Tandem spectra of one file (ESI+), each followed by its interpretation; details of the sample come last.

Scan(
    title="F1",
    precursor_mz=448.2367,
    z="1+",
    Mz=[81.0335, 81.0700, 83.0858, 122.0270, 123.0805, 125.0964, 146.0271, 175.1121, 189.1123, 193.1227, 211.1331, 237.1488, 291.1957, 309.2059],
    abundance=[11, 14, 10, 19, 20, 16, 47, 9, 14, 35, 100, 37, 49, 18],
    assignment=["C5H5O+", "C6H9+", "C6H11+", "C3H8NO2S+", "C8H11O+", "C8H13O+", "C5H8NO2S+", "C12H15O+", "C9H17O4+", "C12H17O2+", "C12H19O3+", "C14H21O3+", "C18H27O3+", "C18H29O4+"]
)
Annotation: C21H38NO7S+; most likely C21H37NO7S as [M+H]+. No structure assigned. It comes off at 456 s.

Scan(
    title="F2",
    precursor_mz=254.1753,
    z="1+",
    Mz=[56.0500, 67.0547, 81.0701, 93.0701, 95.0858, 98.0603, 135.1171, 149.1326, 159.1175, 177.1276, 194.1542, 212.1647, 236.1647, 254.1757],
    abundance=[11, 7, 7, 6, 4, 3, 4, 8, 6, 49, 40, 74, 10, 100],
    assignment=["C3H6N+", "C5H7+", "C6H9+", "C7H9+", "C7H11+", "C5H8NO+", "C10H15+", "C11H17+", "C12H15+", "C12H17O+", "C12H20NO+", "C12H22NO2+", "C14H22NO2+", "precursor"]
)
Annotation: The ion is C14H24NO3+. It comes off at 408 s.

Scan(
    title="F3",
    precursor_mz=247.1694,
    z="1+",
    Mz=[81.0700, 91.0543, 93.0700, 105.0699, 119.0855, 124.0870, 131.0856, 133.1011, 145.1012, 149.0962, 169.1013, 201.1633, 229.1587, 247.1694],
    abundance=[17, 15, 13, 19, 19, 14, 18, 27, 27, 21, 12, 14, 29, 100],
    assignment=["C6H9+", "C7H7+", "C7H9+", "C8H9+", "C9H11+", "", "C10H11+", "C10H13+", "C11H13+", "C10H13O+", "C13H13+", "C15H21+", "C16H21O+", "precursor"]
)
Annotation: The ion is C16H23O2+. It comes off at 444 s.

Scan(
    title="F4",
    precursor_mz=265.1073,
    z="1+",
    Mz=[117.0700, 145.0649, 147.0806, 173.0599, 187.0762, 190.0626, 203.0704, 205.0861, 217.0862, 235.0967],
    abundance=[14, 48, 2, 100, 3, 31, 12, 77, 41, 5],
    assignment=["C9H9+", "C10H9O+", "", "C11H9O2+", "", "C11H10O3+•", "C12H11O3+", "C12H13O3+", "C13H13O3+", "C13H15O4+"]
)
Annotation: The ion is C14H17O5+. It comes off at 480 s.

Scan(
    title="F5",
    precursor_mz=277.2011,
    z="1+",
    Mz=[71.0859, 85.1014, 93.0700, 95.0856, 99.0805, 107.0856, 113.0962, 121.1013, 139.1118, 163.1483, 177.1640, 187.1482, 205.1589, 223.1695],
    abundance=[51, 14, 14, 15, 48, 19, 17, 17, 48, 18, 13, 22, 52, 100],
    assignment=["C5H11+", "C6H13+", "C7H9+", "C7H11+", "C6H11O+", "C8H11+", "C7H13O+", "C9H13+", "C9H15O+", "C12H19+", "C13H21+", "C14H19+", "C14H21O+", "C14H23O2+"]
)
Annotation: C14H29O5+; most likely C14H28O5 as [M+H]+. No structure assigned. It comes off at 431 s.

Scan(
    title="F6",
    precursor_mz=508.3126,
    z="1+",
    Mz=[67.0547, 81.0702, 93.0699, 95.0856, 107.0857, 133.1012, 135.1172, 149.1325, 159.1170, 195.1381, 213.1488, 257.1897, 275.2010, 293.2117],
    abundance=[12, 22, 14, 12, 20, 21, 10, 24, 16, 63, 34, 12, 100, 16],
    assignment=["C5H7+", "C6H9+", "C7H9+", "C7H11+", "C8H11+", "C10H13+", "C10H15+", "C11H17+", "C12H15+", "C12H19O2+", "C12H21O3+", "C18H25O+", "C18H27O2+", ""]
)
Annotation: C24H46NO10+; most likely C24H42O10 as [M+NH4]+. No structure assigned. Likely class: Fatty Acyls. It comes off at 472 s.

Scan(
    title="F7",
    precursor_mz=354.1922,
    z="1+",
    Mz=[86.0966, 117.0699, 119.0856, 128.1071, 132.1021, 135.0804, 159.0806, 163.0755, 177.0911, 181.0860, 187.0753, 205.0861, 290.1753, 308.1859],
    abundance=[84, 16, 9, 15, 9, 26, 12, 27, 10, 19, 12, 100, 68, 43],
    assignment=["C5H12N+", "C9H9+", "C9H11+", "C7H14NO+", "C6H14NO2+", "C9H11O+", "C11H11O+", "C10H11O2+", "C11H13O2+", "C10H13O3+", "C12H11O2+", "C12H13O3+", "C17H24NO3+", "C17H26NO4+"]
)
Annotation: C18H28NO6+; most likely C18H27NO6 as [M+H]+. No structure assigned. Likely class: Carboxylic acids and derivatives. It comes off at 442 s.
Possible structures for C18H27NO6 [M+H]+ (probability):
  0.47 CCC(C)C(NC(=O)CC1CCC(=O)C1CC=CCC(=O)O)C(=O)O
  0.53 none of these

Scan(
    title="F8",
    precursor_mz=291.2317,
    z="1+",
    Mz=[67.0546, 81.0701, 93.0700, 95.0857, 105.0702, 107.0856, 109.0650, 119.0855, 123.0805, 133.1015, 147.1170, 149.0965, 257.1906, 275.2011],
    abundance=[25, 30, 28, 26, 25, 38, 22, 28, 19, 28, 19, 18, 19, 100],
    assignment=["C5H7+", "C6H9+", "C7H9+", "C7H11+", "C8H9+", "C8H11+", "C7H9O+", "C9H11+", "C8H11O+", "C10H13+", "C11H15+", "C10H13O+", "C18H25O+", "C18H27O2+"]
)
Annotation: The ion is C19H31O2+. Another ion of the same compound would help confirm this. It comes off at 634 s.

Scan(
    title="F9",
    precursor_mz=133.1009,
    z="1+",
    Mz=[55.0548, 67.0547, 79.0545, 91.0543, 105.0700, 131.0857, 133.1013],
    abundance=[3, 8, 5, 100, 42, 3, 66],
    assignment=["", "C5H7+", "C6H7+", "C7H7+", "C8H9+", "", "precursor"]
)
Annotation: The ion is C10H13+. It comes off at 547 s.

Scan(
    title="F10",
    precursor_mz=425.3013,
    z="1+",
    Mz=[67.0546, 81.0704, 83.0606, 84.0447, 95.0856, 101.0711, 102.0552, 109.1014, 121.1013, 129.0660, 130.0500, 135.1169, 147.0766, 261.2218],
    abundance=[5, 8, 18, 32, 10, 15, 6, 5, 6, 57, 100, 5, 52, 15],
    assignment=["C5H7+", "C6H9+", "C4H7N2+", "C4H6NO+", "C7H11+", "C4H9N2O+", "C4H8NO2+", "C8H13+", "C9H13+", "C5H9N2O2+", "C5H8NO3+", "C10H15+", "C5H11N2O3+", "C18H29O+"]
)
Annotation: C23H41N2O5+; most likely C23H40N2O5 as [M+H]+. No structure assigned. Likely class: Carboxylic acids and derivatives. It comes off at 635 s.

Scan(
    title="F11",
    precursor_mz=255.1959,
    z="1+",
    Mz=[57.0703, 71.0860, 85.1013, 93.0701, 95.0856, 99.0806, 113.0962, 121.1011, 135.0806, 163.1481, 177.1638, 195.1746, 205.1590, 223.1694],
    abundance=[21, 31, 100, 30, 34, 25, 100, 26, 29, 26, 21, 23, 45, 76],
    assignment=["C4H9+", "C5H11+", "C6H13+", "C7H9+", "C7H11+", "C6H11O+", "C7H13O+", "C9H13+", "C9H11O+", "C12H19+", "C13H21+", "C13H23O+", "C14H21O+", "C14H23O2+"]
)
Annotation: The ion is C15H27O3+. It comes off at 504 s.

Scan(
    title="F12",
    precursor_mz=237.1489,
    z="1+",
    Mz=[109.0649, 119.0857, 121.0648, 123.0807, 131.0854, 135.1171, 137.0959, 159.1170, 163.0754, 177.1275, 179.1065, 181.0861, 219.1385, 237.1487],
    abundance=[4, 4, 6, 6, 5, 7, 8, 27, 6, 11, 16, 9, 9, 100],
    assignment=["C7H9O+", "C9H11+", "C8H9O+", "C8H11O+", "C10H11+", "C10H15+", "C9H13O+", "C12H15+", "", "C12H17O+", "C11H15O2+", "", "C14H19O2+", "precursor"]
)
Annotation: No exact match. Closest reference: Dihydroartemisinin, CC1CCC2C(C)C(O)OC3OC4(C)CCC1C32OO4 ([M+H-2H2O]+ 249.1485), shifted by -12.0000 (-C). 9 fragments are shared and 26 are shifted. Ion formula C14H21O3+. The link is tentative. It comes off at 499 s.

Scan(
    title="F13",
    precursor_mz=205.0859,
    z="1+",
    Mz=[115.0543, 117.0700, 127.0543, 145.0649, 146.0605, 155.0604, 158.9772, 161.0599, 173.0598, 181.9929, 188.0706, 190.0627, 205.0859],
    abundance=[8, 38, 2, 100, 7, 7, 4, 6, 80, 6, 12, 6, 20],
    assignment=["C9H7+", "C9H9+", "C10H7+", "C10H9O+", "", "", "", "C10H9O2+", "C11H9O2+", "", "", "", "precursor"]
)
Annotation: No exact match. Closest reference: Sinapyl alcohol, COc1cc(C=CCO)cc(OC)c1O ([M+H-H2O]+ 193.0859), shifted by +12.0000 (+C). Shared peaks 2, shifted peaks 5. Ion formula C12H13O3+. Treat the relationship as a lead only. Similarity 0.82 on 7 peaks. It comes off at 481 s.

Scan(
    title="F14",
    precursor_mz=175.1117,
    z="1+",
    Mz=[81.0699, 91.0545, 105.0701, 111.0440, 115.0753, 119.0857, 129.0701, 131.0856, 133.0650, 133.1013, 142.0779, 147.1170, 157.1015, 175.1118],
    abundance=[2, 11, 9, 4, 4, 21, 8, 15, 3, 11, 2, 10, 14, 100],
    assignment=["C6H9+", "C7H7+", "C8H9+", "", "", "C9H11+", "C10H9+", "C10H11+", "C9H9O+", "C10H13+", "C11H10+•", "C11H15+", "C12H13+", "precursor"]
)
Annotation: The ion is C12H15O+. It comes off at 452 s.

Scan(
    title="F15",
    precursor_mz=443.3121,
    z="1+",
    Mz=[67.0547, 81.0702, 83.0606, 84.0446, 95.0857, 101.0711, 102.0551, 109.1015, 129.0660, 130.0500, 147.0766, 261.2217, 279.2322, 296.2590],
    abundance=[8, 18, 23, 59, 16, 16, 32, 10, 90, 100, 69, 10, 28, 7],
    assignment=["C5H7+", "C6H9+", "C4H7N2+", "C4H6NO+", "C7H11+", "C4H9N2O+", "C4H8NO2+", "C8H13+", "C5H9N2O2+", "C5H8NO3+", "C5H11N2O3+", "C18H29O+", "C18H31O2+", "C18H34NO2+"]
)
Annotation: C23H43N2O6+; most likely C23H42N2O6 as [M+H]+. No structure assigned. Likely class: Carboxylic acids and derivatives. It comes off at 592 s.

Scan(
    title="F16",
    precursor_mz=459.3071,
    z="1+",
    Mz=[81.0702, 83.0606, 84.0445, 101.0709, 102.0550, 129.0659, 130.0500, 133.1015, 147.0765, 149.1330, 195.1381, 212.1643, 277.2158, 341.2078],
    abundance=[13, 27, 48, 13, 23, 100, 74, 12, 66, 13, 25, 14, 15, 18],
    assignment=["C6H9+", "C4H7N2+", "C4H6NO+", "C4H9N2O+", "C4H8NO2+", "C5H9N2O2+", "C5H8NO3+", "C10H13+", "C5H11N2O3+", "C11H17+", "C12H19O2+", "C12H22NO2+", "C18H29O2+", "C17H29N2O5+"]
)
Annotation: C23H43N2O7+; most likely C23H42N2O7 as [M+H]+. No structure assigned. Likely class: Carboxylic acids and derivatives. It comes off at 466 s.

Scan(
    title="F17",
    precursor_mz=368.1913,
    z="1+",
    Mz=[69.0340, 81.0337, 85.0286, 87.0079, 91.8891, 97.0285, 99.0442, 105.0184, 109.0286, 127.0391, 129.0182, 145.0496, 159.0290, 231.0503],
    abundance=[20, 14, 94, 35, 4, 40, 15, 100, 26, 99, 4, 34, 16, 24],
    assignment=["C4H5O+", "C5H5O+", "C4H5O2+", "C3H3O3+", "", "C5H5O2+", "C5H7O2+", "C3H5O4+", "C6H5O2+", "C6H7O3+", "C5H5O4+", "C6H9O4+", "C6H7O5+", ""]
)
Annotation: C15H30NO9+; most likely C15H26O9 as [M+NH4]+. No structure assigned. Likely class: Fatty Acyls. It comes off at 443 s.
Possible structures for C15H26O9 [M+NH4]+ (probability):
  0.18 CCCCCCOC1OC(COC(=O)CC(=O)O)C(O)C(O)C1O (in silico)
  0.82 none of these

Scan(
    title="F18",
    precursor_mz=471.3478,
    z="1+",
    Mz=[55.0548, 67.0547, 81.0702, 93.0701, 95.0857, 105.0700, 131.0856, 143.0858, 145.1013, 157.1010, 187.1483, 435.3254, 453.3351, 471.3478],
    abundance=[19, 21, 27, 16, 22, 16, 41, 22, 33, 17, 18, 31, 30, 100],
    assignment=["C4H7+", "C5H7+", "C6H9+", "C7H9+", "C7H11+", "C8H9+", "C10H11+", "C11H11+", "C11H13+", "C12H13+", "C14H19+", "C30H43O2+", "", "precursor"]
)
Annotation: The ion is C30H47O4+. It comes off at 548 s.

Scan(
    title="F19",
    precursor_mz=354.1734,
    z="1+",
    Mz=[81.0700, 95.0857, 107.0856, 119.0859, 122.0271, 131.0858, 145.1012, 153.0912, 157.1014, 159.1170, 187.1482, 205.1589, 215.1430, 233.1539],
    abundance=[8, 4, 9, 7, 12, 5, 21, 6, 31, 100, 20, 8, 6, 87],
    assignment=["C6H9+", "", "C8H11+", "C9H11+", "C3H8NO2S+", "C10H11+", "C11H13+", "C9H13O2+", "C12H13+", "C12H15+", "C14H19+", "C14H21O+", "C15H19O+", "C15H21O2+"]
)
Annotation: The ion is C18H28NO4S+. It comes off at 425 s.

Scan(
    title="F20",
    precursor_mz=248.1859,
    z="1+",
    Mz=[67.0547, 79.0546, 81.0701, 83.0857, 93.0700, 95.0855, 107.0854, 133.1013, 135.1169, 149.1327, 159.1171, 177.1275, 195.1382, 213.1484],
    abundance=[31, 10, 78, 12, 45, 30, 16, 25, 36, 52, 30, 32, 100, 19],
    assignment=["C5H7+", "C6H7+", "C6H9+", "C6H11+", "C7H9+", "C7H11+", "C8H11+", "C10H13+", "C10H15+", "C11H17+", "C12H15+", "C12H17O+", "C12H19O2+", "C12H21O3+"]
)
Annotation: C12H26NO4+; most likely C12H22O4 as [M+NH4]+. No structure assigned. It comes off at 408 s.

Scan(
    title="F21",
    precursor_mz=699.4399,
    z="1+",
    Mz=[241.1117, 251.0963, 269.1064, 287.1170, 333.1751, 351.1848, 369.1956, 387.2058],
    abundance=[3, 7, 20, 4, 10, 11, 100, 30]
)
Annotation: Not annotated. It comes off at 549 s.

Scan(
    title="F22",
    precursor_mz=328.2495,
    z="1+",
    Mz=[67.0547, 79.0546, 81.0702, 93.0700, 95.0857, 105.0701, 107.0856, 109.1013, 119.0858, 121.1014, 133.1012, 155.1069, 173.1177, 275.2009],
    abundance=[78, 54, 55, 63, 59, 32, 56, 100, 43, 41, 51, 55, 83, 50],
    assignment=["C5H7+", "C6H7+", "C6H9+", "C7H9+", "C7H11+", "C8H9+", "C8H11+", "C8H13+", "C9H11+", "C9H13+", "C10H13+", "", "", ""]
)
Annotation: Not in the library, but it fragments like Sterebin A (CC(=O)C=CC1C(C)(O)C(O)C(O)C2C(C)(C)CCCC21C) offset by +17.0265 = +H3N. 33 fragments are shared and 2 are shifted. That gives C18H34NO4+. The link is tentative. It comes off at 662 s.

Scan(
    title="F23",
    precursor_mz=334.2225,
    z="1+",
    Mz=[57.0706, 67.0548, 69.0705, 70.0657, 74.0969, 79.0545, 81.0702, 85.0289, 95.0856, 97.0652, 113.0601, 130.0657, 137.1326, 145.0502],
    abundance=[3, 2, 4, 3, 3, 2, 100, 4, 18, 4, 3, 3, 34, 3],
    assignment=["", "", "", "", "", "", "C6H9+", "", "C7H11+", "", "", "", "C10H17+", ""]
)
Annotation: C16H32NO6+; most likely C16H28O6 as [M+NH4]+. No structure assigned. It comes off at 495 s.
Possible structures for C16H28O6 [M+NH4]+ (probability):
  0.09 linalool glucoside, C=CC(C)(CCC=C(C)C)OC1OC(CO)C(O)C(O)C1O
  0.06 Geranyl beta-D-glucopyranoside, CC(C)=CCCC(C)=CCOC1OC(CO)C(O)C(O)C1O
  0.85 none of these

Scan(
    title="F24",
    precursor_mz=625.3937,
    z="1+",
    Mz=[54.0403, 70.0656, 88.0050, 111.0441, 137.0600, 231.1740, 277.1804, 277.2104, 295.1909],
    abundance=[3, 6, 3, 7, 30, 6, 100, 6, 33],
    assignment=["", "", "", "C6H7O2+", "C8H9O2+", "C16H23O+", "C17H25O3+", "", "C17H27O4+"]
)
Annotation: The ion is C34H57O10+. It comes off at 631 s.

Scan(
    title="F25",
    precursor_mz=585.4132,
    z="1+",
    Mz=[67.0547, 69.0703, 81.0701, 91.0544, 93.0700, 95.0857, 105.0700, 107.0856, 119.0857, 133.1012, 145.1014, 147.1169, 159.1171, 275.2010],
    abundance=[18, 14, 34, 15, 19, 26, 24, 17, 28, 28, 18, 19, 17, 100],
    assignment=["C5H7+", "C5H9+", "C6H9+", "C7H7+", "C7H9+", "C7H11+", "C8H9+", "C8H11+", "C9H11+", "C10H13+", "C11H13+", "C11H15+", "C12H15+", "C18H27O2+"]
)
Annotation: The ion is C36H57O6+. It comes off at 524 s.

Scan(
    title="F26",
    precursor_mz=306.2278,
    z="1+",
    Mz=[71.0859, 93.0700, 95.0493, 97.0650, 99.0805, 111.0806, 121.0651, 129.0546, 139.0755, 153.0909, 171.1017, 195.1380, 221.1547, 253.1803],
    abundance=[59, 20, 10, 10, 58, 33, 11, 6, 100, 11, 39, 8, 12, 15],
    assignment=["C5H11+", "C7H9+", "C6H7O+", "C6H9O+", "C6H11O+", "C7H11O+", "C8H9O+", "C6H9O3+", "C8H11O2+", "C9H13O2+", "", "C12H19O2+", "C14H21O2+", "C15H25O3+"]
)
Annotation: C15H32NO5+; most likely C15H28O5 as [M+NH4]+. No structure assigned. It comes off at 488 s.

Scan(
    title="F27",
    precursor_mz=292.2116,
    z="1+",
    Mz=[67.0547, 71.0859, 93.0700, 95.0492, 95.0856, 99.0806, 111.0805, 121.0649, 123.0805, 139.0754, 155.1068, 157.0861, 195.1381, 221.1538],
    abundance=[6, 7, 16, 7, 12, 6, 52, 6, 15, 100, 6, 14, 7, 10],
    assignment=["C5H7+", "C5H11+", "C7H9+", "C6H7O+", "C7H11+", "C6H11O+", "C7H11O+", "C8H9O+", "C8H11O+", "C8H11O2+", "C9H15O2+", "C8H13O3+", "C12H19O2+", "C14H21O2+"]
)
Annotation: C14H30NO5+; most likely C14H26O5 as [M+NH4]+. No structure assigned. It comes off at 412 s.
Possible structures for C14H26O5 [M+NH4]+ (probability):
  0.15 CCCCCC(O)C1CC(O)C(CCCC(=O)O)O1
  0.85 none of these

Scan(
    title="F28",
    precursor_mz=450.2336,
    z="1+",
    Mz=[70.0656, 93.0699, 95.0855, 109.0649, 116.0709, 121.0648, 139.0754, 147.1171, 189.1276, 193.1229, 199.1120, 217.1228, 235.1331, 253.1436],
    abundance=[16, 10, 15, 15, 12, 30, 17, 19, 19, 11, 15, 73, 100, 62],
    assignment=["", "C7H9+", "C7H11+", "C7H9O+", "", "C8H9O+", "C8H11O2+", "C11H15+", "C13H17O+", "C12H17O2+", "C14H15O+", "C14H17O2+", "C14H19O3+", "C14H21O4+"]
)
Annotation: The ion is C20H36NO10+. It comes off at 431 s.

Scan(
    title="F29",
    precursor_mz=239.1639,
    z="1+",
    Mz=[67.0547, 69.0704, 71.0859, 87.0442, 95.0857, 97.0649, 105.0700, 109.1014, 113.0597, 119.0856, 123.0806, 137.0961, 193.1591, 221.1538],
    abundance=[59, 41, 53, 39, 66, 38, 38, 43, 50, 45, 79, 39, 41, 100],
    assignment=["C5H7+", "C5H9+", "", "C4H7O2+", "C7H11+", "C6H9O+", "C8H9+", "C8H13+", "C6H9O2+", "C9H11+", "C8H11O+", "C9H13O+", "C13H21O+", "C14H21O2+"]
)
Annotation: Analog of 1-methyl-4-(6-methylhept-5-en-2-yl)-2,3-dioxabicyclo[2.2.2]oct-5-ene (CC(C)=CCCC(C)C12C=CC(C)(CC1)OO2); mass difference +1.9793, +O -CH2. 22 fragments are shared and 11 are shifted. Ion C14H23O3+, neutral C14H22O3. The scaffold is a hypothesis. It comes off at 420 s.

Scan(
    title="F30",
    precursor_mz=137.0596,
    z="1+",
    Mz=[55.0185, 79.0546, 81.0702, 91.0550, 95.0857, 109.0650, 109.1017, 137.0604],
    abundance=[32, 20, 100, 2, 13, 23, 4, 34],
    assignment=["C3H3O+", "C6H7+", "C6H9+", "", "", "C7H9O+", "", "precursor"]
)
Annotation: The ion is C8H9O2+. It comes off at 630 s.

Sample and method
Source: Bacteroides thetaiotaomicron
Instrument: Q Exactive
Preparation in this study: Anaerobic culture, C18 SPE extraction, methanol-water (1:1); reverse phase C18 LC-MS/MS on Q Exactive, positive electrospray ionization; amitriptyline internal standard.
This injection: strain: VPI-5482; time: 72 h; method: C18 reverse phase, positive mode, Q Exactive; treatment: Lettuce extract; medium: PSB; extract: C18 SPE, methanol-water (1:1)
Data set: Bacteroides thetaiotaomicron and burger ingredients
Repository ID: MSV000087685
